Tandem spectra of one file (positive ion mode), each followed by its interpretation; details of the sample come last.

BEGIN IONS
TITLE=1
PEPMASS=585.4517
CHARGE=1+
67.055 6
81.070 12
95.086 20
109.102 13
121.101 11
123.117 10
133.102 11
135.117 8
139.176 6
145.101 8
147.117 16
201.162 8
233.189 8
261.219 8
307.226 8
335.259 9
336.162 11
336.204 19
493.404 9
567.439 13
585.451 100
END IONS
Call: Composition C37H61O5+; not identified further. (p = 0.93). Observed at 9.0 min.
Assigned peaks: 67.055 C5H7+; 81.070 C6H9+; 95.086 C7H11+; 109.102 C8H13+; 121.101 C9H13+; 123.117 C9H15+; 133.102 C10H13+; 135.117 C10H15+; 145.101 C11H13+; 147.117 C11H15+; 307.226 C19H31O3+; 335.259 C21H35O3+; 493.404 C34H53O2+ (C3H8O3 lost); 567.439 C37H59O4+ (H2O lost); 585.451 C37H61O5+ (precursor)

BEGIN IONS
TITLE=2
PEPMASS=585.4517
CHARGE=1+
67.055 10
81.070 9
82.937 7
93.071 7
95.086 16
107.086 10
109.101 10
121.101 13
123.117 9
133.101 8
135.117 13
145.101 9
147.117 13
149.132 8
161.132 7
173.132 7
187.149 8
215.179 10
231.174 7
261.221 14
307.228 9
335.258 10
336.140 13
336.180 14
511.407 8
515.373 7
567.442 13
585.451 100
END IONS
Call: Composition C37H61O5+; not identified further. (p = 0.99). Observed at 9.1 min.
Assigned peaks: 67.055 C5H7+; 81.070 C6H9+; 93.071 C7H9+; 95.086 C7H11+; 107.086 C8H11+; 109.101 C8H13+; 121.101 C9H13+; 123.117 C9H15+; 133.101 C10H13+; 135.117 C10H15+; 145.101 C11H13+; 147.117 C11H15+; 149.132 C11H17+; 173.132 C13H17+; 187.149 C14H19+; 215.179 C16H23+; 231.174 C16H23O+; 261.221 C18H29O+; 307.228 C19H31O3+; 335.258 C21H35O3+; 515.373 C32H51O5+ (C5H10 lost); 567.442 C37H59O4+ (H2O lost); 585.451 C37H61O5+ (precursor)

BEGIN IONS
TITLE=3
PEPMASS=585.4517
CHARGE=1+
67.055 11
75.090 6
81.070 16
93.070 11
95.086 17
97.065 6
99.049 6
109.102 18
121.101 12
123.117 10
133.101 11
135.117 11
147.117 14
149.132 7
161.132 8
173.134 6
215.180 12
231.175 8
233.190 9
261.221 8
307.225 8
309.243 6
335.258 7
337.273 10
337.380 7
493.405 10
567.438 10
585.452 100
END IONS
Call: Composition C37H61O5+; not identified further. (p = 0.96). Observed at 9.0 min.
Assigned peaks: 67.055 C5H7+; 81.070 C6H9+; 93.070 C7H9+; 95.086 C7H11+; 97.065 C6H9O+; 109.102 C8H13+; 121.101 C9H13+; 123.117 C9H15+; 133.101 C10H13+; 135.117 C10H15+; 147.117 C11H15+; 149.132 C11H17+; 161.132 C12H17+; 215.180 C16H23+; 231.175 C16H23O+; 233.190 C16H25O+; 261.221 C18H29O+; 309.243 C19H33O3+; 335.258 C21H35O3+; 337.273 C21H37O3+; 493.405 C34H53O2+ (C3H8O3 lost); 585.452 C37H61O5+ (precursor)

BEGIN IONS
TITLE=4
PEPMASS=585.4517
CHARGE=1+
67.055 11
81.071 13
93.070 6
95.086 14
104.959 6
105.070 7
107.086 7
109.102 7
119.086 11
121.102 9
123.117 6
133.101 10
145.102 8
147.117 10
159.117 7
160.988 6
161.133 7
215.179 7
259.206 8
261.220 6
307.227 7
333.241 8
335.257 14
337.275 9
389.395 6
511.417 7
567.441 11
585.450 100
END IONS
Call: Ion formula probably C37H61O5+. (p = 0.84). Observed at 9.0 min.
Assigned peaks: 67.055 C5H7+; 81.071 C6H9+; 93.070 C7H9+; 95.086 C7H11+; 105.070 C8H9+; 107.086 C8H11+; 109.102 C8H13+; 119.086 C9H11+; 121.102 C9H13+; 123.117 C9H15+; 133.101 C10H13+; 145.102 C11H13+; 147.117 C11H15+; 159.117 C12H15+; 161.133 C12H17+; 215.179 C16H23+; 259.206 C18H27O+; 307.227 C19H31O3+; 335.257 C21H35O3+; 337.275 C21H37O3+; 511.417 C34H55O3+ (C3H6O2 lost); 567.441 C37H59O4+ (H2O lost); 585.450 C37H61O5+ (precursor)

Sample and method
Organism or sample type: Stokesia
MS platform: Orbitrap Fusion
Run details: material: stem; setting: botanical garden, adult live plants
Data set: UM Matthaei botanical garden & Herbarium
